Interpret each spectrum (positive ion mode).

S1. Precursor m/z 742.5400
86.097   9; 114.128   100 (C7H16N+); 184.206   7 (C12H26N+); 202.217   10 (C12H28NO+); 215.139   5; 243.134   16; 256.166   11; 282.206   7 (C16H28NO3+); 298.249   24; 299.233   55; 316.260   12; 428.239   5; 439.364   8; 440.348   18; 601.519   53 (C39H69O4+ (loss of C2H8NO4P)); 602.523   5; 646.454   6; 682.475   10
Call: phosphatidylethanolamine; PE 36:3; C41H76NO8P; [M+H]+. RT 3388 s.

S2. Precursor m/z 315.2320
69.071   21 (C5H9+); 83.086   9 (C6H11+); 91.055   33 (C7H7+); 92.058   19; 93.070   5 (C7H9+); 95.086   6 (C7H11+); 107.086   6 (C8H11+); 121.102   5 (C9H13+ (loss of C12H18O2)); 147.117   4 (C11H15+ (loss of C10H16O2)); 149.023   15; 149.060   7 (C9H9O2+ (loss of C12H22)); 149.133   23 (C11H17+ (loss of C10H14O2)); 150.027   11; 163.148   4 (C12H19+ (loss of C9H12O2)); 191.107   5 (C12H15O2+ (loss of C9H16)); 199.148   4 (C15H19+ (loss of C6H12O2)); 275.055   6; 315.232   100 (precursor)
Call: Ion formula C21H31O2+; adduct and structure open. (p = 0.97). RT 3383 s.

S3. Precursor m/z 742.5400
81.071   7 (C6H9+); 95.086   7 (C7H11+); 109.102   5 (C8H13+); 114.128   51 (C7H16N+); 202.216   5 (C12H28NO+); 243.134   7; 256.166   5; 263.237   6 (C18H31O+); 265.253   7 (C18H33O+); 298.249   11; 299.233   26; 303.232   7 (C20H31O2+); 316.259   6; 439.364   5; 440.348   8; 600.506   6; 601.519   100; 602.523   9
Call: [M+H]+ of PE 36:3, C41H76NO8P (rule-based lipid annotation). Only the total of carbons and double bonds is known. RT 3440 s.

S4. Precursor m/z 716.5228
67.055   3; 71.086   2; 81.071   7 (C6H9+); 83.086   4; 89.060   13; 95.086   7 (C7H11+); 97.102   2; 109.102   5 (C8H13+); 123.117   4 (C9H15+); 133.086   12; 177.112   4; 239.237   6 (C16H31O+); 263.237   5 (C18H31O+); 306.279   3; 329.248   3; 337.274   2; 575.503   100 (C37H67O4+ (loss of C2H8NO4P)); 576.507   11
Call: Fragments are those of a phosphatidylethanolamine. Mass fits PE 34:2, C39H74NO8P, as [M+H]+. Only the total of carbons and double bonds is known. RT 3342 s.

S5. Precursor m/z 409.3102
57.071   6 (C4H9+); 69.071   32 (C5H9+); 83.086   14 (C6H11+); 95.086   6 (C7H11+); 109.102   7 (C8H13+); 125.133   7 (C9H17+); 132.905   6; 145.101   6 (C11H13+); 149.133   7 (C11H17+); 173.096   9 (C12H13O+); 267.174   48 (C19H23O+ (loss of C9H18O)); 269.190   13 (C19H25O+ (loss of C9H16O)); 303.232   10; 325.216   7; 363.268   36 (C26H35O+ (loss of C2H6O)); 363.304   14; 391.300   92 (C28H39O+ (loss of H2O)); 409.312   100 (precursor)
Call: Ion formula C28H41O2+; adduct and structure open. (p = 1.00). RT 3334 s.

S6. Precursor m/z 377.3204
57.071   13 (C4H9+); 69.071   100 (C5H9+); 81.071   13 (C6H9+); 83.086   41 (C6H11+); 109.102   7 (C8H13+); 125.133   28 (C9H17+); 157.101   8 (C12H13+); 183.117   16 (C14H15+ (loss of C14H26)); 199.148   8 (C15H19+ (loss of C13H22)); 211.148   8 (C16H19+ (loss of C12H22)); 225.164   7 (C17H21+ (loss of C11H20)); 251.179   43 (C19H23+ (loss of C9H18)); 252.187   19 (C19H24+•); 253.195   29 (C19H25+ (loss of C9H16)); 293.226   24 (C22H29+ (loss of C6H12)); 297.258   7 (C22H33+ (loss of C6H8)); 307.242   8; 377.320   84 (precursor)
Call: Ion formula C28H41+; adduct and structure open. Likely class: Steroids and steroid derivatives. (p = 1.00). RT 3440 s.

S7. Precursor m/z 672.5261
59.050   3; 87.045   8 (C4H7O2+); 89.060   97 (C4H9O2+); 107.071   4; 117.091   2; 131.070   5 (C6H11O3+); 133.086   100 (C6H13O3+); 175.096   3; 177.112   31 (C8H17O4+); 221.138   5 (C10H21O5+); 239.149   2; 247.144   3; 282.185   5 (C19H24NO+); 283.175   2; 310.180   5; 329.248   10 (C22H33O2+); 415.255   2; 459.280   8 (C20H43O11+)
Call: C34H74NO11+; most likely C34H70O11 as [M+NH4]+. No structure assigned. Likely class: Organooxygen compounds. (p = 0.91). RT 3375 s.
Candidates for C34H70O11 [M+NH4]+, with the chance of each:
28% CCCCCCCCCCCCCCOCCOCCOCCOCCOCCOCCOCCOCCOCCOCCO
5% CCCCCCCCCCCCC(C)OCCOCCOCCOCCOCCOCCOCCOCCOCCOCCO (in silico)
67% none of these

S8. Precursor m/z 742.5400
81.071   8 (C6H9+); 86.097   5; 95.086   8 (C7H11+); 114.128   53 (C7H16N+); 121.101   5 (C9H13+); 202.217   5 (C12H28NO+); 243.134   7; 256.166   6; 263.237   6 (C18H31O+); 265.253   8 (C18H33O+); 298.249   10; 299.233   28; 316.259   6; 439.364   5; 440.348   8; 600.507   5; 601.519   100 (C39H69O4+ (loss of C2H8NO4P)); 602.522   11
Call: phosphatidylethanolamine; PE 36:3; C41H76NO8P; [M+H]+. Only the total of carbons and double bonds is known. RT 3456 s.

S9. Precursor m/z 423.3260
69.071   5 (C5H9+); 71.086   5 (C5H11+); 83.086   7 (C6H11+); 89.060   6; 95.086   5 (C7H11+); 113.096   5 (C7H13O+); 195.123   9; 231.175   7 (C16H23O+ (loss of C13H20O)); 281.190   31 (C20H25O+ (loss of C9H18O)); 283.206   11 (C20H27O+ (loss of C9H16O)); 311.237   11 (C22H31O+ (loss of C7H12O)); 339.232   12 (C23H31O2+ (loss of C6H12)); 349.253   8 (C25H33O+ (loss of C4H10O)); 367.263   11 (C25H35O2+ (loss of C4H8)); 405.060   14; 405.315   100 (C29H41O+ (loss of H2O)); 406.318   5; 423.326   88 (precursor)
Call: Best ion formula, uncertain: C29H43O2+. (p = 0.83). RT 3471 s.

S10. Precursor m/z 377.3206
57.071   18 (C4H9+); 69.071   100 (C5H9+); 81.071   14 (C6H9+); 83.086   40 (C6H11+); 100.113   8; 109.102   8 (C8H13+); 125.133   26 (C9H17+); 156.138   20; 157.101   8 (C12H13+); 183.117   14 (C14H15+ (loss of C14H26)); 199.148   9 (C15H19+ (loss of C13H22)); 211.148   7 (C16H19+ (loss of C12H22)); 251.179   38 (C19H23+ (loss of C9H18)); 252.187   20 (C19H24+•); 253.195   30 (C19H25+ (loss of C9H16)); 293.226   23 (C22H29+ (loss of C6H12)); 307.242   7 (C23H31+ (loss of C5H10)); 377.320   81 (precursor)
Call: Ion formula C28H41+; adduct and structure open. (p = 1.00). RT 3472 s.

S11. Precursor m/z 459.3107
69.071   12 (C5H9+); 83.086   7 (C6H11+); 95.086   4 (C7H11+); 125.133   10 (C9H17+); 127.076   3; 145.101   2; 147.117   3; 149.133   21 (C11H17+); 163.148   4; 191.107   21 (C12H15O2+); 199.148   3; 219.211   13 (C16H27+); 227.143   3; 231.138   5 (C15H19O2+); 245.154   11 (C16H21O2+); 315.232   100 (C21H31O2+ (loss of C7H12O3)); 316.235   6; 333.242   6 (C21H33O3+ (loss of C7H10O2))
Call: Ion formula C28H43O5+; adduct and structure open. (p = 0.98). RT 3397 s.

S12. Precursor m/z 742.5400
81.071   9 (C6H9+); 86.097   7; 95.086   7 (C7H11+); 114.128   81 (C7H16N+); 202.217   9 (C12H28NO+); 243.134   11; 256.166   8; 265.253   8 (C18H33O+); 282.206   7 (C16H28NO3+); 298.249   17; 299.233   43; 303.232   9 (C20H31O2+); 316.259   10; 439.364   6; 440.348   14; 601.519   100 (C39H69O4+ (loss of C2H8NO4P)); 602.522   11; 682.475   9
Call: Lipid: PE 36:3 (C41H76NO8P, [M+H]+). Only the total of carbons and double bonds is known. RT 3422 s.

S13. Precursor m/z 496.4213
59.061   3; 71.086   3; 85.102   4; 86.061   20; 87.045   4; 89.060   96; 107.071   4 (C4H11O3+); 133.086   100; 151.096   2; 177.112   38; 195.123   11 (C8H19O5+); 221.138   3; 239.149   8 (C10H23O6+); 283.175   76; 283.263   3; 284.179   3; 329.247   3; 369.240   3
Call: C26H58NO7+; most likely C26H54O7 as [M+NH4]+. No structure assigned. (p = 0.91). RT 3442 s.
Candidates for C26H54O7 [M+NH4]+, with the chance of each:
30% 3,6,9,12,15,18-Hexaoxadotriacontan-1-ol, CCCCCCCCCCCCCCOCCOCCOCCOCCOCCOCCO
7% CCCCCCCCCCCCC(C)OCCOCCOCCOCCOCCOCCO (in silico)
63% none of these

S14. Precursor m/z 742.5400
81.070   6 (C6H9+); 86.097   4; 89.060   5; 95.086   6 (C7H11+); 109.102   5 (C8H13+); 114.128   38 (C7H16N+); 202.217   5 (C12H28NO+); 263.237   5 (C18H31O+); 265.253   8 (C18H33O+); 298.249   7; 299.233   15; 303.232   4 (C20H31O2+); 309.279   7 (C20H37O2+); 310.282   8; 440.348   7; 600.507   6; 601.519   100 (C39H69O4+ (loss of C2H8NO4P)); 602.523   9
Call: Lipid: PE 36:3 (C41H76NO8P, [M+H]+). RT 3473 s.

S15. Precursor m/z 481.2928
89.060   2; 111.117   1; 133.086   2; 257.226   1; 269.247   19 (C17H33O2+); 270.251   4; 331.263   4 (C20H36NaO2+ (loss of C8H6O3)); 355.224   12 (C21H32NaO3+ (loss of C7H10O2)); 356.227   1; 481.292   100 (precursor)
Call: C28H42NaO5+; most likely C28H42O5 as [M+Na]+. No structure assigned. This ion alone may not settle the call. (p = 0.90). RT 3415 s.

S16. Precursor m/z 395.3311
57.071   16 (C4H9+); 69.071   100 (C5H9+); 83.086   42 (C6H11+); 89.060   10; 109.102   8 (C8H13+); 125.133   27 (C9H17+); 133.086   9; 195.123   17; 199.148   8 (C15H19+ (loss of C13H24O)); 211.148   11 (C16H19+ (loss of C12H24O)); 251.180   23 (C19H23+ (loss of C9H20O)); 253.195   16 (C19H25+ (loss of C9H18O)); 269.190   12 (C19H25O+ (loss of C9H18)); 271.206   9 (C19H27O+ (loss of C9H16)); 293.226   14 (C22H29+ (loss of C6H14O)); 311.237   13 (C22H31O+ (loss of C6H12)); 377.321   23 (C28H41+ (loss of H2O)); 395.331   40 (precursor)
Call: Ion formula C28H43O+; adduct and structure open. (p = 1.00). RT 3369 s.

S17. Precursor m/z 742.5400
81.071   7 (C6H9+); 86.097   8; 95.086   7 (C7H11+); 114.128   88 (C7H16N+); 202.217   10 (C12H28NO+); 243.134   13; 256.165   10; 265.253   8 (C18H33O+); 282.206   8; 298.249   21; 299.233   47; 316.259   10; 439.364   8; 440.348   16; 600.506   8; 601.519   100; 602.522   9; 682.475   8
Call: [M+H]+ of PE 36:3, C41H76NO8P (rule-based lipid annotation). RT 3405 s.

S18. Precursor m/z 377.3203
57.071   14 (C4H9+); 69.071   100 (C5H9+); 81.071   12 (C6H9+); 83.086   41 (C6H11+); 109.102   7 (C8H13+); 125.133   26 (C9H17+); 157.101   8 (C12H13+); 183.117   16 (C14H15+ (loss of C14H26)); 199.148   8 (C15H19+ (loss of C13H22)); 211.148   8 (C16H19+ (loss of C12H22)); 251.179   41 (C19H23+ (loss of C9H18)); 252.187   20 (C19H24+•); 253.195   28 (C19H25+ (loss of C9H16)); 293.226   21 (C22H29+ (loss of C6H12)); 307.242   8 (C23H31+ (loss of C5H10)); 335.167   8; 337.167   7; 377.320   90 (precursor)
Call: Ion formula C28H41+; adduct and structure open. (p = 1.00). RT 3407 s.

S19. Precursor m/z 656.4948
59.050   2; 73.029   1; 87.045   1; 89.060   12 (C4H9O2+); 111.117   2; 117.091   1; 133.086   11 (C6H13O3+); 177.112   3; 257.226   2; 269.247   100 (C17H33O2+); 270.251   5; 303.231   2; 313.274   1; 329.248   5 (C22H33O2+)
Call: C33H70NO11+; most likely C33H66O11 as [M+NH4]+. No structure assigned. (p = 0.90). RT 3346 s.
Candidates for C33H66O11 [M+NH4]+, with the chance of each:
16% CCCCCCCCCCCCCCC(=O)OCCOCCOCCOCCOCCOCCOCCOCCOCCO (in silico)
3% CC(C)CCCCCCCCCCCC(=O)OCCOCCOCCOCCOCCOCCOCCOCCOCCO (in silico)
81% none of these

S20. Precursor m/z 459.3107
69.071   12 (C5H9+); 83.086   7 (C6H11+); 95.086   5 (C7H11+); 109.102   4; 123.117   4; 125.133   10 (C9H17+); 127.076   6 (C7H11O2+); 135.117   4 (C10H15+); 149.133   23 (C11H17+); 163.148   5 (C12H19+); 191.107   19 (C12H15O2+); 219.211   12 (C16H27+); 227.143   4; 231.138   5 (C15H19O2+); 245.154   11 (C16H21O2+); 315.232   100 (C21H31O2+ (loss of C7H12O3)); 316.236   4; 333.242   4 (C21H33O3+ (loss of C7H10O2))
Call: Ion formula C28H43O5+; adduct and structure open. (p = 0.97). RT 3365 s.

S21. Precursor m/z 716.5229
67.055   3; 71.086   2; 81.071   7 (C6H9+); 83.086   3; 87.045   2; 89.060   19; 95.086   6 (C7H11+); 109.102   5 (C8H13+); 123.117   4; 133.086   19; 177.112   6; 239.237   5 (C16H31O+); 263.237   5 (C18H31O+); 306.279   2; 329.248   2; 337.273   2; 575.503   100; 576.507   8
Call: phosphatidylethanolamine; PE 34:2; C39H74NO8P; [M+H]+. Only the total of carbons and double bonds is known. RT 3358 s.

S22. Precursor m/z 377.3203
57.071   4 (C4H9+); 69.071   23 (C5H9+); 81.071   4 (C6H9+); 83.086   9 (C6H11+); 100.113   4; 125.133   6 (C9H17+); 157.101   12 (C12H13+); 159.117   13 (C12H15+); 171.117   5 (C13H15+); 183.117   4 (C14H15+ (loss of C14H26)); 197.133   3 (C15H17+ (loss of C13H24)); 199.148   3 (C15H19+ (loss of C13H22)); 211.149   3 (C16H19+ (loss of C12H22)); 251.179   10 (C19H23+ (loss of C9H18)); 252.188   5 (C19H24+•); 253.195   8 (C19H25+ (loss of C9H16)); 293.227   4 (C22H29+ (loss of C6H12)); 377.320   100 (precursor)
Call: Ion formula C28H41+; adduct and structure open. (p = 0.99). RT 3374 s.
Candidates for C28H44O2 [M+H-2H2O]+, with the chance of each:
6% CC1=C(C=CC2=CCCC3(C)C2CCC3C(C)C=CC(C)C(C)C)CC(O)CC1O
5% CC(C)C(C)C=CC(C)C1CCC2C3=C(CCC21C)C1(C)CCC(O)CC1(O)C=C3 (in silico)
89% none of these

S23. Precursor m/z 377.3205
57.071   13 (C4H9+); 69.071   100 (C5H9+); 81.071   12 (C6H9+); 83.086   40 (C6H11+); 109.102   6 (C8H13+); 125.133   26 (C9H17+); 157.101   8 (C12H13+); 183.117   15 (C14H15+ (loss of C14H26)); 199.148   10 (C15H19+ (loss of C13H22)); 211.148   7 (C16H19+ (loss of C12H22)); 213.164   5 (C16H21+ (loss of C12H20)); 225.164   6 (C17H21+ (loss of C11H20)); 251.179   41 (C19H23+ (loss of C9H18)); 252.187   21 (C19H24+•); 253.195   30 (C19H25+ (loss of C9H16)); 293.226   24 (C22H29+ (loss of C6H12)); 307.242   9; 377.320   87 (precursor)
Call: Ion formula C28H41+; adduct and structure open. Likely class: Steroids and steroid derivatives. (p = 1.00). RT 3423 s.

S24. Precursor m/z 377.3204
57.071   2 (C4H9+); 69.071   13 (C5H9+); 81.071   3 (C6H9+); 83.086   6 (C6H11+); 89.060   2; 100.113   2; 125.133   3 (C9H17+); 157.101   11 (C12H13+); 159.117   15 (C12H15+); 171.117   5 (C13H15+); 183.117   2 (C14H15+ (loss of C14H26)); 197.133   3 (C15H17+ (loss of C13H24)); 211.148   2 (C16H19+ (loss of C12H22)); 251.179   5 (C19H23+ (loss of C9H18)); 252.187   2 (C19H24+•); 253.195   6 (C19H25+ (loss of C9H16)); 293.226   2 (C22H29+ (loss of C6H12)); 377.320   100 (precursor)
Call: Ion formula C28H41+; adduct and structure open. (p = 0.99). RT 3357 s.
Candidates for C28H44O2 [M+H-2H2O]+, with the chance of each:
6% CC1=C(C=CC2=CCCC3(C)C2CCC3C(C)C=CC(C)C(C)C)CC(O)CC1O
5% CC(C)C(C)C=CC(C)C1CCC2C3=C(CCC21C)C1(C)CCC(O)CC1(O)C=C3 (in silico)
89% none of these

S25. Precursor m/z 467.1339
89.060   17 (C4H9O2+); 217.086   17 (C13H13O3+); 245.081   42 (C14H13O4+); 255.232   69; 256.235   15; 257.081   26 (C15H13O4+); 258.089   19 (C15H14O4+•); 259.060   21 (C14H11O5+); 269.081   21 (C16H13O4+ (loss of C9H10O5)); 273.076   61 (C15H13O5+ (loss of C10H10O4)); 283.060   17 (C16H11O5+ (loss of C9H12O4)); 286.084   52 (C16H14O5+•); 287.091   66 (C16H15O5+ (loss of C9H8O4)); 289.071   100 (C15H13O6+ (loss of C10H10O3)); 300.099   17 (C17H16O5+•); 301.071   29; 407.112   19; 425.123   30
Call: Ion formula C25H23O9+; adduct and structure open. (p = 0.96). RT 3344 s.

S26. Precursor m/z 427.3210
69.071   25 (C5H9+); 83.086   13 (C6H11+); 95.086   13 (C7H11+); 109.102   10 (C8H13+); 125.133   10 (C9H17+); 147.117   28 (C11H15+); 149.133   17 (C11H17+); 161.133   20 (C12H17+); 163.148   11 (C12H19+); 165.128   100 (C11H17O+); 191.143   14 (C13H19O+); 217.159   17 (C15H21O+); 243.175   11 (C17H23O+ (loss of C11H20O2)); 285.185   18 (C19H25O2+ (loss of C9H18O)); 289.071   13; 391.300   37 (C28H39O+ (loss of 2 H2O)); 409.310   39 (C28H41O2+ (loss of H2O)); 427.321   17 (precursor)
Call: Ion formula C28H43O3+; adduct and structure open. (p = 1.00). RT 3413 s.

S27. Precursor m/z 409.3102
69.071   19 (C5H9+); 93.070   16 (C7H9+); 107.086   17 (C8H11+); 133.101   18 (C10H13+); 147.117   65 (C11H15+); 149.133   100 (C11H17+); 161.133   30 (C12H17+); 163.148   35 (C12H19+); 173.133   23 (C13H17+); 179.143   16 (C12H19O+); 191.143   56 (C13H19O+); 217.159   38 (C15H21O+ (loss of C13H20O)); 241.159   16 (C17H21O+ (loss of C11H20O)); 243.174   20 (C17H23O+ (loss of C11H18O)); 267.174   26 (C19H23O+ (loss of C9H18O)); 285.185   17 (C19H25O2+ (loss of C9H16)); 391.299   36 (C28H39O+ (loss of H2O)); 409.312   43 (precursor)
Call: Ion formula C28H41O2+; adduct and structure open. (p = 0.99). RT 3405 s.

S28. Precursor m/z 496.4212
71.086   1; 85.102   1; 86.061   8; 87.045   2; 89.060   88; 90.064   2; 107.071   3; 133.086   100; 134.090   2; 151.097   3; 154.123   1; 177.112   36; 195.123   8 (C8H19O5+); 221.139   2; 239.149   7 (C10H23O6+); 283.175   77; 284.179   5; 329.247   2
Call: C26H58NO7+; most likely C26H54O7 as [M+NH4]+. No structure assigned. (p = 0.92). RT 3425 s.
Candidates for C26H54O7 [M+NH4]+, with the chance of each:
30% 3,6,9,12,15,18-Hexaoxadotriacontan-1-ol, CCCCCCCCCCCCCCOCCOCCOCCOCCOCCOCCO
7% CCCCCCCCCCCCC(C)OCCOCCOCCOCCOCCOCCO (in silico)
63% none of these

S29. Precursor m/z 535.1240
59.050   3; 69.034   6 (C4H5O+); 87.045   5 (C4H7O2+); 133.086   2; 135.044   4; 164.047   15 (C9H8O3+•); 165.055   3; 233.081   4; 243.065   9 (C14H11O4+); 259.060   55 (C14H11O5+); 261.076   13 (C14H13O5+); 271.060   29 (C15H11O5+); 277.070   3; 289.071   100 (C15H13O6+); 290.074   4; 299.062   4; 367.321   3; 381.092   6
Call: Best ion formula, uncertain: C28H23O11+. (p = 0.65). RT 3394 s.

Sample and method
Organism: Aspergillus nidulans
MS platform: Q Exactive
Preparation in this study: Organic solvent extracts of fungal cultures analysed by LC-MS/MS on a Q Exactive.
Sample metadata: strain: FGSC A4; extract: organic solvent extract; genotype: rpdA knockdown
Title: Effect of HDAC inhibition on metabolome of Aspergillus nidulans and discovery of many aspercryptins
